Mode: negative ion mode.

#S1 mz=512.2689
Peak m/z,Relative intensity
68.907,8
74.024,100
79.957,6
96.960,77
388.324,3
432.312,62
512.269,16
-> Sulfoglycolithocholic acid, CC(CCC(=O)NCC(=O)O)C1CCC2C3CCC4CC(OS(=O)(=O)O)CCC4(C)C3CCC12C; C26H43NO7S, [M-H]-. No standard was run.
Ranked candidates for C26H43NO7S [M-H]-: Sulfoglycolithocholic acid, CC(CCC(=O)NCC(=O)O)C1CCC2C3CCC4CC(OS(=O)(=O)O)CCC4(C)C3CCC12C: 95% | not listed: 5%
Peak formulas, by exact mass: 74.024 = C2H4NO2- glycinate | 96.960 = HO4S- hydrogen sulfate | 432.312 = C26H42NO4- loss of SO3 | 512.269 = C26H42NO7S- precursor

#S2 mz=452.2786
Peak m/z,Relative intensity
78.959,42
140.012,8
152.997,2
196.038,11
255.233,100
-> Fragments are those of a lysophosphatidylethanolamine. Mass fits LPE 16:0, C21H44NO7P, as [M-H]-.
Peak formulas, by exact mass: 78.959 = O3P- | 140.012 = C2H7NO4P- | 196.038 = C5H11NO5P- | 255.233 = C16H31O2-

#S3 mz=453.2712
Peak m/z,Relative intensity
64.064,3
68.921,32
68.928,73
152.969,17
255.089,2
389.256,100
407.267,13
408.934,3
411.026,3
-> No confident match or formula.

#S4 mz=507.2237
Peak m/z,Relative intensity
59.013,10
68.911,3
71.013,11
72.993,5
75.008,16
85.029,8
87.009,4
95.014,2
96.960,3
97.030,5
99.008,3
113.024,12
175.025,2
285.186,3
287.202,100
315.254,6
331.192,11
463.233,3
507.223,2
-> Likely formula C26H36O10 ([M-H]-, ion C26H35O10-).
Peak formulas, by exact mass: 59.013 = C2H3O2- | 71.013 = C3H3O2- | 72.993 = C2HO3- | 75.008 = C2H3O3- | 85.029 = C4H5O2- | 87.009 = C3H3O3- | 97.030 = C5H5O2- | 113.024 = C5H5O3- | 287.202 = C19H27O2- | 331.192 = C20H27O4- | 507.223 = C26H35O10- precursor

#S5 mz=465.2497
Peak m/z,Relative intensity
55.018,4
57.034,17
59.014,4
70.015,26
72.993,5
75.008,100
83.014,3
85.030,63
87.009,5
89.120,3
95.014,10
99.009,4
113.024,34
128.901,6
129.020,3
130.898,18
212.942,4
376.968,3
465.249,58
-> Level 3: C25H38O8 | [M-H]- | Androsterone glucuronide or isomer | CC12CCC3C(CCC4CC(OC5OC(C(=O)O)C(O)C(O)C5O)CCC43C)C1CCC2=O.
Peak formulas, by exact mass: 55.018 = C3H3O- | 57.034 = C3H5O- | 59.014 = C2H3O2- | 72.993 = C2HO3- | 75.008 = C2H3O3- | 83.014 = C4H3O2- | 85.030 = C4H5O2- | 87.009 = C3H3O3- | 95.014 = C5H3O2- | 99.009 = C4H3O3- | 113.024 = C5H5O3- | 129.020 = C5H5O4- | 465.249 = C25H37O8- precursor

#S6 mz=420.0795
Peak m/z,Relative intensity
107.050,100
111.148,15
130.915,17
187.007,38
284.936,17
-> Not annotated.

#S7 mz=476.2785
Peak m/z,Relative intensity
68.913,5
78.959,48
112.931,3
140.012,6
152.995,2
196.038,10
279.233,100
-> [M-H]- of LPE 18:2, C23H44NO7P (rule-based lipid annotation). The chain is known only by its carbons and double bonds.
Peak formulas, by exact mass: 78.959 = O3P- | 140.012 = C2H7NO4P- | 196.038 = C5H11NO5P- | 279.233 = C18H31O2-

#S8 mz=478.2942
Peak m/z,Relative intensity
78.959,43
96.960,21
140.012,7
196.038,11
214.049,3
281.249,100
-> [M-H]- of LPE 18:1, C23H46NO7P (rule-based lipid annotation).
Peak formulas, by exact mass: 78.959 = O3P- | 140.012 = C2H7NO4P- | 196.038 = C5H11NO5P- | 281.249 = C18H33O2-

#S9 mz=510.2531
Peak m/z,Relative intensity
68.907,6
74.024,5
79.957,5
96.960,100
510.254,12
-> Likely formula C26H41NO7S ([M-H]-, ion C26H40NO7S-). Class: Steroids and steroid derivatives.
Ranked candidates for C26H41NO7S [M-H]-: CC(CCC(=O)NCC(=O)O)C1CCC2C3CC=C4CC(OS(=O)(=O)O)CCC4(C)C3CCC12C: 49% | not listed: 51%
Peak formulas, by exact mass: 74.024 = C2H4NO2- | 96.960 = HO4S- | 510.254 = C26H40NO7S- precursor

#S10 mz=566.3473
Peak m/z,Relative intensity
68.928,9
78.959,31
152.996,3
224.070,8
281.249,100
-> Lipid LPC 18:1 (C26H52NO7P, [M+HCOO]-); chains and positions are not fixed.
Peak formulas, by exact mass: 78.959 = O3P- | 281.249 = C18H33O2-
